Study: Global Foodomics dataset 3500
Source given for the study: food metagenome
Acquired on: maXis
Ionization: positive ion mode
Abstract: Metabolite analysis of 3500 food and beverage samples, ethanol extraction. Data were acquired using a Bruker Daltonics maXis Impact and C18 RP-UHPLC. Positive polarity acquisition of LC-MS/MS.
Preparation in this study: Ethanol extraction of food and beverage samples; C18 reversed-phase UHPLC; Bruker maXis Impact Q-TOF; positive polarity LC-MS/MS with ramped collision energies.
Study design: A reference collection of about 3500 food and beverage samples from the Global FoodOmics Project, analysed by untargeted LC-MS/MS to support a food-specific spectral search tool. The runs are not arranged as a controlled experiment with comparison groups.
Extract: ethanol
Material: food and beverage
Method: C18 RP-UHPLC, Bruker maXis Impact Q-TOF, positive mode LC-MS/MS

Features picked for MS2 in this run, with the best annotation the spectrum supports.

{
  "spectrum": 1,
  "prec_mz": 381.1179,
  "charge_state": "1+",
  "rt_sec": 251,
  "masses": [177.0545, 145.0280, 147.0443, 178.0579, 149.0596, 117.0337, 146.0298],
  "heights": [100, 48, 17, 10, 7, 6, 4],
  "label": ["C10H9O3+", "C9H5O2+", "C9H7O2+", "", "C9H9O2+", "C8H5O+", ""]
}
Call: Composition C18H21O9+; not identified further. (p = 0.96)

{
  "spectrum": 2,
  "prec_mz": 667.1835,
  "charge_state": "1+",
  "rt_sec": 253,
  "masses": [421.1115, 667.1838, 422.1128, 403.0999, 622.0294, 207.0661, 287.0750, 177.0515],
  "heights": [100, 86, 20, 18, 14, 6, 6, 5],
  "label": ["", "precursor", "", "C18H20NaO9+", "", "C11H11O4+", "", "C8H10NaO3+"]
}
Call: C28H36NaO17+; most likely C28H36O17 as [M+Na]+. No structure assigned. Class: Carboxylic acids and derivatives. (p = 0.98).
Possible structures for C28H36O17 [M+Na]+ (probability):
  COc1cc(C=CC(=O)OC2C(O)C(CO)OC2(COC(C)=O)OC2OC(COC(C)=O)C(O)C(OC(C)=O)C2O)ccc1O (in silico), p=0.05
  COc1cc(C=CC(=O)OC2C(O)C(CO)OC2(COC(C)=O)OC2OC(COC(C)=O)C(O)C(O)C2OC(C)=O)ccc1O, p=0.05
  none of these, p=0.90

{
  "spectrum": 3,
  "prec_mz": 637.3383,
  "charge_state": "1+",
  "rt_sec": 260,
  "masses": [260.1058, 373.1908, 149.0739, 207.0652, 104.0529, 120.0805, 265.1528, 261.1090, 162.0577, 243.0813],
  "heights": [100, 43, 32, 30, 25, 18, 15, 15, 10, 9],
  "label": ["", "C16H29N4O4S+", "C5H13N2OS+", "", "C4H10NS+", "C8H10N+", "", "", "C6H12NO2S+", "C18H11O+"]
}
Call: C30H49N6O7S+; most likely C30H48N6O7S as [M+H]+. No structure assigned. Class: Carboxylic acids and derivatives. (p = 0.97).
Possible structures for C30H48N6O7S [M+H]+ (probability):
  CSCCC(N)C(=O)NC(CCC(N)=O)C(=O)NC(CC(C)C)C(=O)NC(Cc1ccccc1)C(=O)NC(C(=O)O)C(C)C (in silico), p=0.09
  CCC(C)C(NC(=O)C(CCC(N)=O)NC(=O)C(N)CCSC)C(=O)NC(Cc1ccccc1)C(=O)NC(C(=O)O)C(C)C (in silico), p=0.08
  none of these, p=0.83

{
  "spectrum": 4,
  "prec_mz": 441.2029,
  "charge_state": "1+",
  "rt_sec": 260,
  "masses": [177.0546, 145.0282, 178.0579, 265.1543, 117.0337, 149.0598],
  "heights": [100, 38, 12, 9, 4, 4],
  "label": ["C10H9O3+ feruloyl acylium", "C9H5O2+", "", "C14H21N2O3+", "C8H5O+", "C9H9O2+"]
}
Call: Putatively Diferuloyl putrescine (C24H28N2O6, [M+H]+): COc1cc(C=CC(=O)NCCCCNC(=O)C=Cc2ccc(O)c(OC)c2)ccc1O

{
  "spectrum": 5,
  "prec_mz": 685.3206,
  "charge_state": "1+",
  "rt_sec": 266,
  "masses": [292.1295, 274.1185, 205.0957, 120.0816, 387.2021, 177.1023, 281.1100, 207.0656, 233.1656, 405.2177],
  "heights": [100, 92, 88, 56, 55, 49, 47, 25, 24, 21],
  "label": ["C14H18N3O4+", "C14H16N3O3+", "C9H11N5O+•", "C8H10N+", "", "C10H13N2O+", "C8H17N4O7+", "", "C14H21N2O+", ""]
}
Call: C33H45N6O10+; most likely C33H44N6O10 as [M+H]+. No structure assigned. Class: Peptidomimetics. (p = 0.93).
Possible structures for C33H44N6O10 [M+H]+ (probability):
  CC(C)CC(NC(=O)C(CO)NC(=O)C(Cc1ccccc1)NC(=O)CN)C(=O)NC(Cc1ccccc1)C(=O)NC(CC(=O)O)C(=O)O (in silico), p=0.14
  none of these, p=0.86

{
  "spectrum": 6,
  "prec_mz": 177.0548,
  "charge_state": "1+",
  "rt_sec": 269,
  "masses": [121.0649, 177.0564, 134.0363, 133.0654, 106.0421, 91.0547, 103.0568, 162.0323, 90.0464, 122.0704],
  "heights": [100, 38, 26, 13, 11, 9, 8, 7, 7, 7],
  "label": ["C8H9O+ (loss of C2O2)", "precursor", "C8H6O2+•", "C9H9O+ (loss of CO2)", "C7H6O+•", "C7H7+ (loss of C3H2O3)", "", "", "", ""]
}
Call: Level 2: herniarin | C10H8O3 | [M+H]+ | COc1ccc2ccc(=O)oc2c1

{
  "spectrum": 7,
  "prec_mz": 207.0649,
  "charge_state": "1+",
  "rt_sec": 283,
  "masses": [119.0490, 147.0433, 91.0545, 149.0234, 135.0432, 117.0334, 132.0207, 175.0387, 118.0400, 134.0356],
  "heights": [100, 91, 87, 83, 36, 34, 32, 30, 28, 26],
  "label": ["C8H7O+ (loss of C3H4O3)", "C9H7O2+ (loss of C2H4O2)", "C7H7+", "C8H5O3+ (loss of C3H6O)", "C8H7O2+ (loss of C3H4O2)", "C8H5O+ (loss of C3H6O3)", "", "C10H7O3+ (loss of CH4O)", "", "C8H6O2+•"]
}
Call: Composition C11H11O4+; not identified further. Class: Cinnamic acids and derivatives. Possibly formed in the source. (p = 1.00)

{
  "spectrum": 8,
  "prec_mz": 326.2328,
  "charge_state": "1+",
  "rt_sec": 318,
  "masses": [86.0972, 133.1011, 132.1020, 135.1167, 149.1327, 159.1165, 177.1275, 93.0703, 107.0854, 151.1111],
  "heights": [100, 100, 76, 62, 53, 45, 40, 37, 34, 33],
  "label": ["C5H12N+", "C10H13+", "C6H14NO2+", "C10H15+", "C11H17+", "C12H15+", "C12H17O+", "C7H9+", "C8H11+", "C10H15O+"]
}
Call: Level 4: C18H31NO4 | [M+H]+.
